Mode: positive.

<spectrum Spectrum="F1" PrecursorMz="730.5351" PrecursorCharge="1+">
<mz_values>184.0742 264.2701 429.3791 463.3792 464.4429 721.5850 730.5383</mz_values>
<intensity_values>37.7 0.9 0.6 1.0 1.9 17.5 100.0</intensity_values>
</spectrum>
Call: phosphatidylcholine; PC 32:2; C40H76NO8P; [M+H]+. Retention time: 5.5 min.

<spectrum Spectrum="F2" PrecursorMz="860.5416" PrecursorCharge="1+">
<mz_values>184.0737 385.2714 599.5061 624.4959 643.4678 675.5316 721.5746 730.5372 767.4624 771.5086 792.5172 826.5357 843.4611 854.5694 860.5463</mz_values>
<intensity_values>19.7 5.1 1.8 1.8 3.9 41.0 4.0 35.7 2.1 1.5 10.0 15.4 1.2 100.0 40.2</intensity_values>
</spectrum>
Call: Fragments: 792.5172 C44H75NO9P+, 385.2714 C18H42O6P+. phosphatidylserine; PS 42:8; C48H78NO10P; [M+H]+. Only the total of carbons and double bonds is known. Retention time: 5.5 min.

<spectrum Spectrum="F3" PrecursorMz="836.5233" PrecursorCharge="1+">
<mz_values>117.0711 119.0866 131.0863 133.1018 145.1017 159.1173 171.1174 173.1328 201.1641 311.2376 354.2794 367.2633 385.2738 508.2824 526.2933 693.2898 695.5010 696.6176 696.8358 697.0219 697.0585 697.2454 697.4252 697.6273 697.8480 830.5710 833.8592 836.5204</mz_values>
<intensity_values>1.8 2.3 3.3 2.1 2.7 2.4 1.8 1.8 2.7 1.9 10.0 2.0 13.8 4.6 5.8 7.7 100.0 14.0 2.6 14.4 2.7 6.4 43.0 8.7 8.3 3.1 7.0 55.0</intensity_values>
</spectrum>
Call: Lipid: PE 44:12 (C49H74NO8P, [M+H]+). Sum composition; the individual chains are not resolved. Retention time: 5.6 min.

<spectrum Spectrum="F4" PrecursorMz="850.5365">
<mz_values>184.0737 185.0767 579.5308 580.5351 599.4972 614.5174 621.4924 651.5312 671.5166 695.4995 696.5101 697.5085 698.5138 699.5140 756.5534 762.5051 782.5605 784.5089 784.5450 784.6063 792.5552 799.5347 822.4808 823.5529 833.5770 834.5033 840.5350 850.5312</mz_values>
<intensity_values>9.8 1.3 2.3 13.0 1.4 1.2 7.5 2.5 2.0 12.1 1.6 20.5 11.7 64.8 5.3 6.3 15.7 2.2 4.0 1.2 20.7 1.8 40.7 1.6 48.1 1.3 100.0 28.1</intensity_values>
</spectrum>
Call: No annotation. Retention time: 5.7 min.

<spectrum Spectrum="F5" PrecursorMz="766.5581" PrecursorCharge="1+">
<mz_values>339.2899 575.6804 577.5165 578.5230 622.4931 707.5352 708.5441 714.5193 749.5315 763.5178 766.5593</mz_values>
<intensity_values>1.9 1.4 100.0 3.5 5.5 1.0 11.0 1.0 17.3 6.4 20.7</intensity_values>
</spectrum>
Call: Level 3: PG 34:1 | C40H77O10P | [M+NH4]+. Retention time: 5.9 min.

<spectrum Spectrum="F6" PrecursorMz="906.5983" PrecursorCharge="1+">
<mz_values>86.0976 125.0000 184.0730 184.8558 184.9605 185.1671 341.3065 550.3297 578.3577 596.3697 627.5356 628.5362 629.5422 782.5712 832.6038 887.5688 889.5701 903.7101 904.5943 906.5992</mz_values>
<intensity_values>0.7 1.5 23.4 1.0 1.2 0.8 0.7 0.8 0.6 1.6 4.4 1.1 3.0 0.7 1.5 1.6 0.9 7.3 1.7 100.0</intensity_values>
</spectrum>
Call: Fragments: 832.6038 C52H83NO5P+, 627.5356 C41H71O4+, 596.3697 C32H55NO7P+, 184.0730 C5H15NO4P+, 125.0000 C2H6O4P+. phosphatidylcholine; PC 46:12; C54H84NO8P; [M+H]+. Sum composition; the individual chains are not resolved. Retention time: 5.9 min.

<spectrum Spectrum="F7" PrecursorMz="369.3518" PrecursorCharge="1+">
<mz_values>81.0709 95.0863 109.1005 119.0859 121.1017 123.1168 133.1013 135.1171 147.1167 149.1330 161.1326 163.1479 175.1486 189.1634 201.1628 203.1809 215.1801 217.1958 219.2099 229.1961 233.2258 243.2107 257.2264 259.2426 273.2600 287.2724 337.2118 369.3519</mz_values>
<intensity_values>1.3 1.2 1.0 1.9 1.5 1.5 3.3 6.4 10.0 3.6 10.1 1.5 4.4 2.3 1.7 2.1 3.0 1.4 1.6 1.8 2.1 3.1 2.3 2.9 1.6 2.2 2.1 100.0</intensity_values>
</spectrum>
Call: Assigned ions: 161.1326 C12H17+, 147.1167 C11H15+. Ion formula C27H45+; adduct and structure open. Class: Steroids and steroid derivatives. Retention time: 6.0 min.

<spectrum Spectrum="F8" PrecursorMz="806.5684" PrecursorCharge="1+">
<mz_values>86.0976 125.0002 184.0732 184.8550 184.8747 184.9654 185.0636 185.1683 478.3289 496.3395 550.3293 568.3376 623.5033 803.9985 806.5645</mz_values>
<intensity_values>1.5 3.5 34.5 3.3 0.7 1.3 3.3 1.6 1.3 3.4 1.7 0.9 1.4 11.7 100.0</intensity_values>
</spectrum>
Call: Fragment formulas: 550.3293 C30H49NO6P+, 496.3395 C24H51NO7P+, 184.0732 C5H15NO4P+, 125.0002 C2H6O4P+. Fragments are those of a phosphatidylcholine. Mass fits PC 38:6, C46H80NO8P, as [M+H]+. Retention time: 6.0 min.

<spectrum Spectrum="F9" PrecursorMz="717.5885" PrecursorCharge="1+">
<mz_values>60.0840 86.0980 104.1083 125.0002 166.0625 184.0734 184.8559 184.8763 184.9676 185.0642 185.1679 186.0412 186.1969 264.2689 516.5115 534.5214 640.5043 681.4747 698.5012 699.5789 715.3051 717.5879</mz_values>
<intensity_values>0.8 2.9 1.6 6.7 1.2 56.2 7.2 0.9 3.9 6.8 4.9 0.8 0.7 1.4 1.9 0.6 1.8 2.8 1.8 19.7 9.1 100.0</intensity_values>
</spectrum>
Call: Peaks explained: 699.5789 C40H80N2O5P+, 184.0734 C5H15NO4P+, 125.0002 C2H6O4P+. Lipid: SM 35:1;O2 (C40H81N2O6P, [M+H]+). Retention time: 6.1 min.

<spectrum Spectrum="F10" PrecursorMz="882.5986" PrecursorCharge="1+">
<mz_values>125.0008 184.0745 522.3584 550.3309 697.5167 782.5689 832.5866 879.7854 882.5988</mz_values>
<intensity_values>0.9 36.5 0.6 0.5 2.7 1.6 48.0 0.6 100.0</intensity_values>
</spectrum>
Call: Main product ions: 832.5866 C48H83NO8P+, 184.0745 C5H15NO4P+. Lipid: PC 44:10 (C52H84NO8P, [M+H]+). Retention time: 6.1 min.

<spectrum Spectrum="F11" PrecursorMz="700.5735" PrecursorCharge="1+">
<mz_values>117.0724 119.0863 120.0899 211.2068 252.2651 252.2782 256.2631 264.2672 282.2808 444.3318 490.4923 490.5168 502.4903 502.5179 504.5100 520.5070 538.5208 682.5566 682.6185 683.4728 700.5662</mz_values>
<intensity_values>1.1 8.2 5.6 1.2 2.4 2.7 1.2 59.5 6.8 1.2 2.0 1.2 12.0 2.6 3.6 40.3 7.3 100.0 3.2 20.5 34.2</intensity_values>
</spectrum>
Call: Fragment formulas: 538.5208 C34H68NO3+, 520.5070 C34H66NO2+, 282.2808 C18H36NO+, 119.0863 C9H11+. hexosylceramide; HexCer 18:1;O2/16:0; C40H77NO8; [M+H]+. Double-bond positions are not determined. Retention time: 6.1 min.

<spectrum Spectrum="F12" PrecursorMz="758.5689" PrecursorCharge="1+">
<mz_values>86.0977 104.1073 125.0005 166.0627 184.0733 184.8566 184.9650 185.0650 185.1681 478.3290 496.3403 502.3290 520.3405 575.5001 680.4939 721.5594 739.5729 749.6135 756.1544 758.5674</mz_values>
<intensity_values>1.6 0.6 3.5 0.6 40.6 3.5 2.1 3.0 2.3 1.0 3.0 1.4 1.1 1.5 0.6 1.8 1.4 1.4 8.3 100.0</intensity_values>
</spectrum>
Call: Fragment formulas: 184.0733 C5H15NO4P+, 125.0005 C2H6O4P+. PC 34:2, C42H80NO8P, [M+H]+; phosphatidylcholine by its class-specific fragments. Retention time: 6.1 min.

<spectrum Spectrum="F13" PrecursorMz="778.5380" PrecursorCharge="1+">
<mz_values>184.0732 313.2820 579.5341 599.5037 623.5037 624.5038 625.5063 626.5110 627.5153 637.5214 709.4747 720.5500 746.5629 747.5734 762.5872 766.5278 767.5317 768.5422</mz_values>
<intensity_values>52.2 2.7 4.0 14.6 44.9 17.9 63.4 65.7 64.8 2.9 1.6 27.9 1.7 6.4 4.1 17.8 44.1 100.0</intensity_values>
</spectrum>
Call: Peaks explained: 599.5037 C39H67O4+, 184.0732 C5H15NO4P+. PC 36:6, C44H76NO8P, [M+H]+; phosphatidylcholine by its class-specific fragments. Retention time: 6.2 min.

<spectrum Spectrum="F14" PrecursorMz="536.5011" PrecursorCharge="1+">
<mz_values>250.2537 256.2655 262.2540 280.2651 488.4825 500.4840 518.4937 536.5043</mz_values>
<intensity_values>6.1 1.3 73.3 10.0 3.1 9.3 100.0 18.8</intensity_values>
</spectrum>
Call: Main product ions: 518.4937 C34H64NO2+, 262.2540 C18H32N+. Likely formula C34H65NO3 ([M+H]+, ion C34H66NO3+). Class: Sphingolipids. Retention time: 6.3 min.

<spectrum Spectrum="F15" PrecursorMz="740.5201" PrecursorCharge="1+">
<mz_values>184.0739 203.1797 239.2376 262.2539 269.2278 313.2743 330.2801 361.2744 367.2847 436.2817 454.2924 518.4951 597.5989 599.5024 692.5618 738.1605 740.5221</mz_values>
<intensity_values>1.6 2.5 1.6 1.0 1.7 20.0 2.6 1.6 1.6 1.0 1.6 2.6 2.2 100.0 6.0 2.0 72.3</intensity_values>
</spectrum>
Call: Fragment formulas: 599.5024 C39H67O4+, 313.2743 C19H37O3+. PE 36:4, C41H74NO8P, [M+H]+; phosphatidylethanolamine by its class-specific fragments. Retention time: 6.3 min.

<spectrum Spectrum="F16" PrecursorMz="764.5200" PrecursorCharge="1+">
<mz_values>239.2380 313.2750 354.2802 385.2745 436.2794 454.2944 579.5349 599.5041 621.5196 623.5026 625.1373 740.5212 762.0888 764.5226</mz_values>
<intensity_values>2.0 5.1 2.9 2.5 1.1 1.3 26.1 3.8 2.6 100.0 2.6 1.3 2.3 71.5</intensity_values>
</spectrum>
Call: Main product ions: 579.5349 C37H71O4+, 313.2750 C19H37O3+. Fragments are those of a phosphatidylethanolamine. Mass fits PE 38:6, C43H74NO8P, as [M+H]+. Retention time: 6.3 min.

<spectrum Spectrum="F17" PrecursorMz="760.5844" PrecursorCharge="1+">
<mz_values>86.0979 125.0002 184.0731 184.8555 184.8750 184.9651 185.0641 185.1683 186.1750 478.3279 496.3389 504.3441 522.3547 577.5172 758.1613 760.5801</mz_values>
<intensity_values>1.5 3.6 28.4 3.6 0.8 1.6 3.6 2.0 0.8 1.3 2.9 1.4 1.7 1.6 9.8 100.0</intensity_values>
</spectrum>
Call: Level 3: PC 34:1 | C42H82NO8P | [M+H]+. Retention time: 6.5 min.

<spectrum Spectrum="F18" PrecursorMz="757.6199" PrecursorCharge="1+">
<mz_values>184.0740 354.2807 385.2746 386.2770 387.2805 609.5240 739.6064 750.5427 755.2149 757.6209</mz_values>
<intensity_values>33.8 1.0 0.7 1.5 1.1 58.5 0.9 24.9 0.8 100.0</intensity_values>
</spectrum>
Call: SM 38:2;O2, C43H85N2O6P, [M+H]+; sphingomyelin by its class-specific fragments. Retention time: 6.6 min.

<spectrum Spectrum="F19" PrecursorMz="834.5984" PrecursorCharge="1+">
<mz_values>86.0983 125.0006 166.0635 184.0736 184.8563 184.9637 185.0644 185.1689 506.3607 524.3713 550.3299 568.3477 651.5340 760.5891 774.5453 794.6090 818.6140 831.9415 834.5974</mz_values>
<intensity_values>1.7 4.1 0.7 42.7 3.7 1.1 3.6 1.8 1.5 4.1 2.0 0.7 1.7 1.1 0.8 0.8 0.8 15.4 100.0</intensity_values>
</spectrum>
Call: Fragment formulas: 550.3299 C30H49NO6P+, 184.0736 C5H15NO4P+, 125.0006 C2H6O4P+. Level 3: PC 40:6 | C48H84NO8P | [M+H]+. Only the total of carbons and double bonds is known. Retention time: 6.6 min.

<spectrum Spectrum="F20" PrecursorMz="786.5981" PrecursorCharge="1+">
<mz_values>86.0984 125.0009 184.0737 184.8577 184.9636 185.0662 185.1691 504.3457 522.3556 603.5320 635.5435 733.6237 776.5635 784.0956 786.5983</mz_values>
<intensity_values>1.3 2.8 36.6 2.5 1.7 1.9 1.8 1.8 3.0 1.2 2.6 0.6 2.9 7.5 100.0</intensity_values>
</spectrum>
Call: Peaks explained: 522.3556 C26H53NO7P+, 504.3457 C26H51NO6P+, 184.0737 C5H15NO4P+, 125.0009 C2H6O4P+. [M+H]+ of PC 36:2, C44H84NO8P (rule-based lipid annotation). Retention time: 6.7 min.

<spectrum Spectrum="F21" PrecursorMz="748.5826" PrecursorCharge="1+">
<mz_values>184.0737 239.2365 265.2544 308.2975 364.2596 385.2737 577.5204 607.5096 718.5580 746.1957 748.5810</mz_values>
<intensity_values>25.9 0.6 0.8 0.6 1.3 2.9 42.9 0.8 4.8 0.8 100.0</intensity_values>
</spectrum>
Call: Fragments: 577.5204 C37H69O4+, 184.0737 C5H15NO4P+. phosphatidylcholine; PC 33:0; C41H82NO8P; [M+H]+. Retention time: 6.7 min.

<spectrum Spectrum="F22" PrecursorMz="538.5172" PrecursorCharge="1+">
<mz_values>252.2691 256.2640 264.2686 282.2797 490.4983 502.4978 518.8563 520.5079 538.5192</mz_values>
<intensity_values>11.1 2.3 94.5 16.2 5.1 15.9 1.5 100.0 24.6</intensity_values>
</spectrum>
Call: Peaks explained: 520.5079 C34H66NO2+, 264.2686 C18H34N+. Level 3: Cer 18:1;O2/16:0 | C34H67NO3 | [M+H]+. Double-bond positions are not determined. Retention time: 6.8 min.

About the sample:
Sample metadata: run type: pooled QC; method: QTOF positive mode
Dataset: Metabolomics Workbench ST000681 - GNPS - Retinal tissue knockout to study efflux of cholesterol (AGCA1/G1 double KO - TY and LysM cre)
Tags: Metabolomics Workbench, ST000681, MS analysis
